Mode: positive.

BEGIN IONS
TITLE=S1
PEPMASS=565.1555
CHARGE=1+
295.0596 30 C17H11O5+
307.0598 26 C18H11O5+
321.0760 4
325.0705 48 C18H13O6+
325.1130 4
337.0704 34 C19H13O6+
347.0920 4
349.0708 45
351.0860 7 C20H15O6+
355.0815 12
361.0708 11
363.0863 5
365.1031 5
367.0814 8
375.0876 7
379.0812 100
389.1039 4
391.0813 30
397.0915 25 C21H17O8+ (loss of C5H12O6)
403.0814 24
405.0977 7
409.0923 28
415.0854 6 C17H19O12+ (loss of C9H10O2)
417.1003 5
419.1115 6 C24H19O7+ (loss of C2H10O7)
421.0899 14 C23H17O8+ (loss of C3H12O6)
427.0980 11
433.0917 30 C24H17O8+ (loss of C2H12O6)
439.1021 8 C23H19O9+ (loss of C3H10O5)
445.0927 16
451.1026 12
457.0944 12
463.1046 6
475.1010 8 C26H19O9+ (loss of H10O5)
493.1122 7
511.1237 4
END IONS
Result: Level 2: Isoschaftoside | C26H28O14 | [M+H]+ | O=c1cc(-c2ccc(O)cc2)oc2c(C3OC(CO)C(O)C(O)C3O)c(O)c(C3OCC(O)C(O)C3O)c(O)c12. RT = 8.5 min

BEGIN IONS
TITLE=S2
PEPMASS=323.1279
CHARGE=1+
96.0737 3
105.0697 11 C8H9+
115.0538 5 C9H7+
133.0646 20 C9H9O+ (loss of C11H10O3)
137.0594 33 C8H9O2+ (loss of C12H10O2)
146.0713 5
161.0594 56 C10H9O2+ (loss of C10H10O2)
162.0677 6
167.0481 4
171.0803 4 C12H11O+ (loss of C8H8O3)
199.0754 9 C13H11O2+ (loss of C7H8O2)
202.0784 4
203.0852 37 C16H11+ (loss of C4H8O4)
219.0820 4
220.0875 6
231.0803 100 C17H11O+ (loss of C3H8O3)
232.0881 10 C17H12O+•
235.1131 5
245.0953 5 C18H13O+ (loss of C2H6O3)
247.0758 6
248.0828 40 C17H12O2+•
259.0753 66 C18H11O2+ (loss of C2H8O2)
260.0828 40 C18H12O2+•
262.0977 6
263.1068 64 C18H15O2+ (loss of C2H4O2)
273.0904 6 C19H13O2+ (loss of CH6O2)
275.0724 4
276.0782 51 C18H12O3+•
277.0869 11
280.1077 4
291.1015 85 C19H15O3+ (loss of CH4O)
291.1393 4
292.1119 7
293.0812 14
308.1052 9
323.1285 8 C20H19O4+ (precursor)
END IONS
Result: Ion formula C20H19O4+; adduct and structure open. (p = 1.00). RT = 8.5 min

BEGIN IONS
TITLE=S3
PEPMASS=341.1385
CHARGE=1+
105.0697 15 C8H9+
115.0541 5 C9H7+
119.0489 6 C8H7O+
122.0357 4
129.0698 5 C10H9+
131.0491 7 C9H7O+
133.0646 26 C9H9O+
137.0596 100 C8H9O2+
147.0439 7 C9H7O2+ (loss of C11H14O3)
147.0803 8 C10H11O+ (loss of C10H10O4)
159.0802 8 C11H11O+ (loss of C9H10O4)
161.0596 42 C10H9O2+ (loss of C10H12O3)
172.0517 8
175.0752 52 C11H11O2+ (loss of C9H10O3)
187.0753 34 C12H11O2+ (loss of C8H10O3)
189.0907 5 C12H13O2+ (loss of C8H8O3)
191.0855 9 C15H11+ (loss of C5H10O5)
203.0854 6 C16H11+ (loss of C4H10O5)
219.0804 28 C16H11O+ (loss of C4H10O4)
231.0804 16 C17H11O+ (loss of C3H10O4)
236.0829 5
247.0753 14 C17H11O2+ (loss of C3H10O3)
248.0831 10 C17H12O2+•
251.1067 47 C17H15O2+ (loss of C3H6O3)
259.0752 10 C18H11O2+ (loss of C2H10O3)
260.0831 7
263.1069 12
264.0789 6
265.0862 6
276.0778 9
279.1017 16 C18H15O3+ (loss of C2H6O2)
291.1013 15 C19H15O3+ (loss of CH6O2)
296.1044 7
308.1041 5
309.1123 9
311.1285 6
END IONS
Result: Ion formula C20H21O5+; adduct and structure open. (p = 1.00). RT = 8.5 min.
Candidates for C20H22O6 [M+H-H2O]+, with the chance of each: Dehydrodiconiferyl alcohol, COc1cc(C2Oc3c(OC)cc(C=CCO)cc3C2CO)ccc1O, p=9% | COc1cc(C2Oc3cc(C=CCO)cc(OC)c3C2CO)ccc1O, p=3% | other, p=88%

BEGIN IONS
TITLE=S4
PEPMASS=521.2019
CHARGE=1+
103.0538 13 C8H7+
131.0487 100 C9H7O+
133.0643 3
137.0593 3
147.0437 5 C9H7O2+
161.0592 6 C10H9O2+
163.0751 22 C10H11O2+
179.0702 3
END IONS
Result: Ion formula C26H33O11+; adduct and structure open. (p = 1.00). RT = 8.5 min

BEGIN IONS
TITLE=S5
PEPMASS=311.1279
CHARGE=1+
105.0695 6 C8H9+
107.0489 12 C7H7O+
121.0646 6 C8H9O+ (loss of C11H10O3)
133.0282 16 C8H5O2+ (loss of C11H14O2)
133.0645 9 C9H9O+ (loss of C10H10O3)
137.0594 79 C8H9O2+ (loss of C11H10O2)
149.0592 4
155.0488 7 C11H7O+ (loss of C8H12O3)
159.0800 11 C11H11O+ (loss of C8H8O3)
161.0594 11 C10H9O2+ (loss of C9H10O2)
175.0751 4
187.0752 23 C12H11O2+ (loss of C7H8O2)
190.0772 9
191.0854 45 C15H11+ (loss of C4H8O4)
207.0807 4
208.0875 7
218.0725 10
219.0559 4
219.0802 94 C16H11O+ (loss of C3H8O3)
220.0882 9
233.0961 6 C17H13O+ (loss of C2H6O3)
235.0753 4
236.0828 21 C16H12O2+•
247.0752 34 C17H11O2+ (loss of C2H8O2)
248.0830 7
251.1065 100 C17H15O2+ (loss of C2H4O2)
253.0856 8 C16H13O3+ (loss of C3H6O)
261.0910 8 C18H13O2+ (loss of CH6O2)
264.0777 20 C17H12O3+•
265.0856 8 C17H13O3+ (loss of C2H6O)
279.1012 22 C18H15O3+ (loss of CH4O)
280.1103 7
281.0807 20 C17H13O4+ (loss of C2H6)
283.0970 4
296.1044 20
311.1281 7 C19H19O4+ (precursor)
END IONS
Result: Ion formula C19H19O4+; adduct and structure open. (p = 1.00). RT = 8.5 min

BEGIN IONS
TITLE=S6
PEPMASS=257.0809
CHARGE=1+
157.0645 8 C11H9O+ (loss of C4H4O3)
185.0593 4
211.0750 4
213.0546 11 C13H9O3+ (loss of C2H4O)
229.0857 8 C14H13O3+ (loss of CO)
239.0700 100 C15H11O3+ (loss of H2O)
257.0807 24 C15H13O4+ (precursor)
END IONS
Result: Ion formula C15H13O4+; adduct and structure open. (p = 1.00). RT = 8.5 min

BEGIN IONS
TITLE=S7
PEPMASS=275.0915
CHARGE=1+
107.0491 9 C7H7O+ (loss of C8H8O4)
121.0279 100 C7H5O2+ (loss of C8H10O3)
127.0387 4 C6H7O3+ (loss of C9H8O2)
139.0386 9 C7H7O3+ (loss of C8H8O2)
197.8692 4
END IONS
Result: Ion C15H15O5+, likely [M+H]+ of C15H14O5; structure open. (p = 0.84). RT = 8.5 min.
Candidates for C15H14O5 [M+H]+, with the chance of each: Afzelechin, Oc1ccc(C2Oc3cc(O)cc(O)c3CC2O)cc1, p=12% | other, p=88%

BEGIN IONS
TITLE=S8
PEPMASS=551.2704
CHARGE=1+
81.0700 5 C6H9+
85.0281 7 C4H5O2+
95.0851 13 C7H11+
99.0801 10 C6H11O+
107.0490 5 C7H7O+
107.0851 19 C8H11+
109.1011 6 C8H13+
121.0647 15 C8H9O+
121.1009 20 C9H13+
123.0800 12 C8H11O+
125.0957 8 C8H13O+
127.0387 5 C6H7O3+
131.0849 8 C10H11+
133.1009 15 C10H13+
135.0800 15 C9H11O+
137.0964 7 C9H13O+
145.0495 4 C6H9O4+
147.1164 9 C11H15+
149.0957 69 C10H13O+
149.1322 24 C11H17+
151.1116 19 C10H15O+
153.0909 6 C9H13O2+
163.1106 5 C11H15O+
163.1478 41 C12H19+
170.9181 4
173.1175 5 C9H17O3+
173.1323 34 C13H17+
191.1427 100 C13H19O+
209.1534 90 C13H21O2+
245.1481 4
267.9792 4
532.7711 4
END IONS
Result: Ion C25H43O13+, likely [M+H]+ of C25H42O13; structure open. (p = 0.98). RT = 8.5 min

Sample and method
Mass spectrometer: Orbitrap Fusion
Run type: pooled QC
Method: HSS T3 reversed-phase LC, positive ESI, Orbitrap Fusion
Dataset: Sorghum Root Metabolomics
